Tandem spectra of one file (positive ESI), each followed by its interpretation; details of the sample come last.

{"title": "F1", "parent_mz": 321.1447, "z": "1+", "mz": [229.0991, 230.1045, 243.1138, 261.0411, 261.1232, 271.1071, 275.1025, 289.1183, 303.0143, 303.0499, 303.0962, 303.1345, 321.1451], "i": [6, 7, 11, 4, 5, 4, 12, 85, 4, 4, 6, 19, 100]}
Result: Composition C16H21N2O5+; not identified further. Elutes at 175 s.
Annotated peaks: 243.1138 C14H15N2O2+ loss of C2H6O3 | 261.1232 C14H17N2O3+ loss of C2H4O2 | 271.1071 C15H15N2O3+ loss of CH6O2 | 275.1025 C14H15N2O4+ loss of C2H6O | 289.1183 C15H17N2O4+ loss of CH4O | 303.1345 C16H19N2O4+ loss of H2O | 321.1451 precursor

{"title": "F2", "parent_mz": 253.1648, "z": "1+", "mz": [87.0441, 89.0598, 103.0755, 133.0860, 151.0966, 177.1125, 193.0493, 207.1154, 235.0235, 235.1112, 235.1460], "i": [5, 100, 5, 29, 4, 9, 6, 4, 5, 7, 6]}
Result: C11H25O6+; most likely C11H24O6 as [M+H]+. No structure assigned. Likely class: Organooxygen compounds. Elutes at 181 s.
Annotated peaks: 87.0441 C4H7O2+ | 89.0598 C4H9O2+ | 103.0755 C5H11O2+ | 133.0860 C6H13O3+ | 151.0966 C6H15O4+ | 177.1125 C8H17O4+ loss of C3H8O2

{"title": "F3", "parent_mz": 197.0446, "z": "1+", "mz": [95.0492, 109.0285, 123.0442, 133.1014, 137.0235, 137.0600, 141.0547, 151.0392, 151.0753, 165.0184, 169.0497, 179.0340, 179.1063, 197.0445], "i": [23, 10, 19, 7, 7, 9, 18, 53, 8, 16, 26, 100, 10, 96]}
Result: C9H9O5+; most likely C9H8O5 as [M+H]+. No structure assigned. Elutes at 184 s.
Annotated peaks: 95.0492 C6H7O+ | 109.0285 C6H5O2+ loss of C3H4O3 | 123.0442 C7H7O2+ loss of C2H2O3 | 137.0235 C7H5O3+ loss of C2H4O2 | 141.0547 C7H9O3+ loss of C2O2 | 151.0392 C8H7O3+ loss of CH2O2 | 165.0184 C8H5O4+ loss of CH4O | 169.0497 C8H9O4+ loss of CO | 179.0340 C9H7O4+ loss of H2O | 197.0445 precursor

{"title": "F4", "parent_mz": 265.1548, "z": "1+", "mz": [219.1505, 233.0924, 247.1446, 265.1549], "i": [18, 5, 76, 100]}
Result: Composition C14H21N2O3+; not identified further. Elutes at 185 s.
Annotated peaks: 247.1446 C14H19N2O2+ loss of H2O | 265.1549 precursor

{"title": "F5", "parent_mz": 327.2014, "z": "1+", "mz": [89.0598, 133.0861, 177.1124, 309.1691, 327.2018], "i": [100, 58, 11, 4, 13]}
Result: Composition C14H31O8+; not identified further. Likely class: Organooxygen compounds. Elutes at 191 s.
Annotated peaks: 89.0598 C4H9O2+ | 133.0861 C6H13O3+ | 177.1124 C8H17O4+ | 327.2018 precursor

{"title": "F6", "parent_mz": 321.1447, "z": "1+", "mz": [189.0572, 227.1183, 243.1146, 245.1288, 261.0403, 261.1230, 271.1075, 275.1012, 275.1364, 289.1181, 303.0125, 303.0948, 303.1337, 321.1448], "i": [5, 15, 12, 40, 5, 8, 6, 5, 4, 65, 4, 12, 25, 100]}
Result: C16H21N2O5+; most likely C16H20N2O5 as [M+H]+. No structure assigned. Elutes at 192 s.
Annotated peaks: 227.1183 C14H15N2O+ loss of C2H6O4 | 245.1288 C14H17N2O2+ loss of C2H4O3 | 261.1230 C14H17N2O3+ loss of C2H4O2 | 271.1075 C15H15N2O3+ loss of CH6O2 | 289.1181 C15H17N2O4+ loss of CH4O | 303.1337 C16H19N2O4+ loss of H2O | 321.1448 precursor

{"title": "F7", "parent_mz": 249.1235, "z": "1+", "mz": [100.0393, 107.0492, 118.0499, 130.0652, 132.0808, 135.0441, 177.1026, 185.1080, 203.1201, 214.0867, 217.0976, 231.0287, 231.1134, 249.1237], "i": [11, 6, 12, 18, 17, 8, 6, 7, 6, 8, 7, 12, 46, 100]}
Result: Composition C13H17N2O3+; not identified further. Elutes at 194 s.
Annotated peaks: 100.0393 C4H6NO2+ | 107.0492 C7H7O+ | 118.0499 C4H8NO3+ | 130.0652 C9H8N+ | 132.0808 C9H10N+ | 135.0441 C8H7O2+ | 177.1026 C10H13N2O+ loss of C3H4O2 | 185.1080 C12H13N2+ loss of CH2O2 + H2O | 214.0867 C13H12NO2+ loss of H2O + NH3 | 217.0976 C12H13N2O2+ loss of CH4O | 231.1134 C13H15N2O2+ loss of H2O | 249.1237 precursor

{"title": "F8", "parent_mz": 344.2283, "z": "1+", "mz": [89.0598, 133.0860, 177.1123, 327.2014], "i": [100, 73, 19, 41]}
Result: [M+NH4]+ of C14H30O8: heptaethylene glycol, OCCOCCOCCOCCOCCOCCOCCO. Likely class: Organooxygen compounds. Elutes at 194 s.
Annotated peaks: 89.0598 C4H9O2+ from *CCOCCO | 133.0860 C6H13O3+ from *CCOCCOCCO | 177.1123 C8H17O4+ from *CCOCCOCCOCCO | 327.2014 C14H31O8+ loss of NH3
Ranked candidates for C14H30O8 [M+NH4]+: heptaethylene glycol, OCCOCCOCCOCCOCCOCCOCCO, p=0.96 | none of these, p=0.04

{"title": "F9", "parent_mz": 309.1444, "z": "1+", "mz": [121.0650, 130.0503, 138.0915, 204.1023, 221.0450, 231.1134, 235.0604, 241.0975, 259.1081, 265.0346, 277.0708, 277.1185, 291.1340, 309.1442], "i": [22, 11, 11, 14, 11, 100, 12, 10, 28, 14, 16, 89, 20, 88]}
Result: C15H21N2O5+; most likely C15H20N2O5 as [M+H]+. No structure assigned. Elutes at 198 s.
Annotated peaks: 121.0650 C8H9O+ | 130.0503 C5H8NO3+ | 138.0915 C8H12NO+ | 204.1023 C12H14NO2+ | 221.0450 C11H9O5+ loss of C4H12N2 | 231.1134 C13H15N2O2+ loss of C2H6O3 | 235.0604 C12H11O5+ loss of C3H10N2 | 241.0975 C14H13N2O2+ loss of CH8O3 | 259.1081 C14H15N2O3+ loss of CH6O2 | 277.1185 C14H17N2O4+ loss of CH4O | 291.1340 C15H19N2O4+ loss of H2O | 309.1442 precursor

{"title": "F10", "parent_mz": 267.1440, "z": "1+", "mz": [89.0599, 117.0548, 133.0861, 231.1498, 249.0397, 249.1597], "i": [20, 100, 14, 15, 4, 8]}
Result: C11H23O7+; most likely C11H22O7 as [M+H]+. No structure assigned. Likely class: Carboxylic acids and derivatives. Elutes at 202 s.
Annotated peaks: 89.0599 C4H9O2+ | 117.0548 C5H9O3+ | 133.0861 C6H13O3+
Ranked candidates for C11H22O7 [M+H]+: COC(=O)COCCOCCOCCOCCO, p=0.37 | none of these, p=0.63

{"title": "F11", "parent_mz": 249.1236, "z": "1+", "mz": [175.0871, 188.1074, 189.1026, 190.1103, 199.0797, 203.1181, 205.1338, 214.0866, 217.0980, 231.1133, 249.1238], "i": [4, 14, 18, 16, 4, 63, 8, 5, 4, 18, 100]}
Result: Composition C13H17N2O3+; not identified further. Elutes at 202 s.
Annotated peaks: 175.0871 C10H11N2O+ loss of C3H6O2 | 188.1074 C12H14NO+ loss of CH3NO2 | 189.1026 C11H13N2O+ loss of C2H4O2 | 190.1103 C11H14N2O+• | 203.1181 C12H15N2O+ loss of CH2O2 | 205.1338 C12H17N2O+ loss of CO2 | 214.0866 C13H12NO2+ loss of H2O + NH3 | 217.0980 C12H13N2O2+ loss of CH4O | 231.1133 C13H15N2O2+ loss of H2O | 249.1238 precursor

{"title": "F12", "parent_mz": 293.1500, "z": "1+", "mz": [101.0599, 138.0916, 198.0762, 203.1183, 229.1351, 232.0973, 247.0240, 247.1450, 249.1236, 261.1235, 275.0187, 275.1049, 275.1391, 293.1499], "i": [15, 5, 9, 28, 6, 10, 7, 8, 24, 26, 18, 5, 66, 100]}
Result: Composition C15H21N2O4+; not identified further. Elutes at 202 s.
Annotated peaks: 101.0599 C5H9O2+ | 138.0916 C8H12NO+ | 198.0762 C9H12NO4+ loss of C6H9N | 203.1183 C12H15N2O+ loss of C3H6O3 | 232.0973 C13H14NO3+ loss of C2H7NO | 247.1450 C14H19N2O2+ loss of CH2O2 | 249.1236 C13H17N2O3+ loss of C2H4O | 261.1235 C14H17N2O3+ loss of CH4O | 275.1391 C15H19N2O3+ loss of H2O | 293.1499 precursor

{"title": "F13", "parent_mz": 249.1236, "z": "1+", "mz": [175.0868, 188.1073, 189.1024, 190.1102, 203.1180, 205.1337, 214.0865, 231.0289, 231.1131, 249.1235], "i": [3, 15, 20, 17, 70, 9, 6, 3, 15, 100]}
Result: Composition C13H17N2O3+; not identified further. Elutes at 208 s.
Annotated peaks: 175.0868 C10H11N2O+ loss of C3H6O2 | 188.1073 C12H14NO+ loss of CH3NO2 | 189.1024 C11H13N2O+ loss of C2H4O2 | 190.1102 C11H14N2O+• | 203.1180 C12H15N2O+ loss of CH2O2 | 205.1337 C12H17N2O+ loss of CO2 | 214.0865 C13H12NO2+ loss of H2O + NH3 | 231.1131 C13H15N2O2+ loss of H2O | 249.1235 precursor

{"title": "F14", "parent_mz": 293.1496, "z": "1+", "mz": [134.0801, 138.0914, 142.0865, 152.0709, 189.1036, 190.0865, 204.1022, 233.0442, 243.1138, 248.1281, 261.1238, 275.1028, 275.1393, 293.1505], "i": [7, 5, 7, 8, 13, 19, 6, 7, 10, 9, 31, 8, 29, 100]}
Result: Ion formula probably C15H21N2O4+. Elutes at 215 s.
Annotated peaks: 138.0914 C8H12NO+ | 142.0865 C7H12NO2+ | 152.0709 C8H10NO2+ | 190.0865 C11H12NO2+ | 204.1022 C12H14NO2+ loss of C3H7NO2 | 243.1138 C14H15N2O2+ loss of CH6O2 | 248.1281 C14H18NO3+ loss of CH3NO | 261.1238 C14H17N2O3+ loss of CH4O | 275.1393 C15H19N2O3+ loss of H2O | 293.1505 precursor

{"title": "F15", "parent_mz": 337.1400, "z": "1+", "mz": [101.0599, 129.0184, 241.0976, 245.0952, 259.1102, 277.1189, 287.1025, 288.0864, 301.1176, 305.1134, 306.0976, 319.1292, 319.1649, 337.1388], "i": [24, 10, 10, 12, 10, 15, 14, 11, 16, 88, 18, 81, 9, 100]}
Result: Ion formula probably C16H21N2O6+. Elutes at 216 s.
Annotated peaks: 101.0599 C5H9O2+ | 129.0184 C5H5O4+ | 241.0976 C14H13N2O2+ loss of C2H8O4 | 277.1189 C14H17N2O4+ loss of C2H4O2 | 287.1025 C15H15N2O4+ loss of CH6O2 | 288.0864 C15H14NO5+ loss of CH7NO | 301.1176 C16H17N2O4+ loss of 2 H2O | 305.1134 C15H17N2O5+ loss of CH4O | 306.0976 C15H16NO6+ loss of CH5N | 319.1292 C16H19N2O5+ loss of H2O | 337.1388 precursor
Ranked candidates for C16H20N2O6 [M+H]+: COC1=C(C)C(=O)C2=C(C1=O)C1CN(C)C(=O)C(O)(C2OC)N1C, p=0.07 | COC12C(CO)C3=C(C(=O)C(C)=C(OCCO)C3=O)N1CC1NC12, p=0.05 | COC1=C(C)C(=O)C2=C(C1=O)C(CO)C1(O)C3C(C(OC)N21)N3C, p=0.05 | none of these, p=0.83

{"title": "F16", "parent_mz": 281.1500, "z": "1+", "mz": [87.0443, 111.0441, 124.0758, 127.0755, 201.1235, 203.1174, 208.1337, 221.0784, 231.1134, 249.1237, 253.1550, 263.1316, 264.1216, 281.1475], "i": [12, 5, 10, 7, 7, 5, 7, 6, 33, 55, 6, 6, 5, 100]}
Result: Unknown. Elutes at 218 s.

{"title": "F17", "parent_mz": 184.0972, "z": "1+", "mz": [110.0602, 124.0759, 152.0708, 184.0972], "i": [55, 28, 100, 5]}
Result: C9H14NO3+; most likely C9H13NO3 as [M+H]+. No structure assigned. Elutes at 219 s.
Annotated peaks: 110.0602 C6H8NO+ loss of C3H6O2 | 124.0759 C7H10NO+ loss of C2H4O2 | 152.0708 C8H10NO2+ loss of CH4O | 184.0972 precursor

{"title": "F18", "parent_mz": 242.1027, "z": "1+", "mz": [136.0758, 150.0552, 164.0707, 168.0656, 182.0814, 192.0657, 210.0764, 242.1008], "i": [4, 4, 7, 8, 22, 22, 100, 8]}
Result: C11H16NO5+; most likely C11H15NO5 as [M+H]+. No structure assigned. Elutes at 227 s.
Annotated peaks: 136.0758 C8H10NO+ | 150.0552 C8H8NO2+ loss of C3H8O3 | 164.0707 C9H10NO2+ loss of C2H6O3 | 168.0656 C8H10NO3+ loss of C3H6O2 | 182.0814 C9H12NO3+ loss of C2H4O2 | 192.0657 C10H10NO3+ loss of CH6O2 | 210.0764 C10H12NO4+ loss of CH4O | 242.1008 precursor

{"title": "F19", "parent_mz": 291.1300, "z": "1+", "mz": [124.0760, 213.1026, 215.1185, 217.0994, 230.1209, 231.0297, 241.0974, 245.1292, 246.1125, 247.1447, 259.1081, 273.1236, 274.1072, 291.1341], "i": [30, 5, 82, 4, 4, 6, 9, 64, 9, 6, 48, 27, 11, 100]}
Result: No confident match or formula. Elutes at 237 s.

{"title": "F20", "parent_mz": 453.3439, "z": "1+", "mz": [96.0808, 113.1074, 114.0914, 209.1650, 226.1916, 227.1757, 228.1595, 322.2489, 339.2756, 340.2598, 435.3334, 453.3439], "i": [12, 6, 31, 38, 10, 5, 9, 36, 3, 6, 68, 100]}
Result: Composition C24H45N4O4+; not identified further. Likely class: Lactams. Elutes at 263 s.
Annotated peaks: 96.0808 C6H10N+ | 113.1074 C6H13N2+ | 114.0914 C6H12NO+ | 209.1650 C12H21N2O+ | 226.1916 C12H24N3O+ | 227.1757 C12H23N2O2+ | 228.1595 C12H22NO3+ | 322.2489 C18H32N3O2+ | 339.2756 C18H35N4O2+ | 340.2598 C18H34N3O3+ | 435.3334 C24H43N4O3+ loss of H2O | 453.3439 precursor

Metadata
Source given for the study: environmental samples
Mass spectrometer: Q Exactive
Sample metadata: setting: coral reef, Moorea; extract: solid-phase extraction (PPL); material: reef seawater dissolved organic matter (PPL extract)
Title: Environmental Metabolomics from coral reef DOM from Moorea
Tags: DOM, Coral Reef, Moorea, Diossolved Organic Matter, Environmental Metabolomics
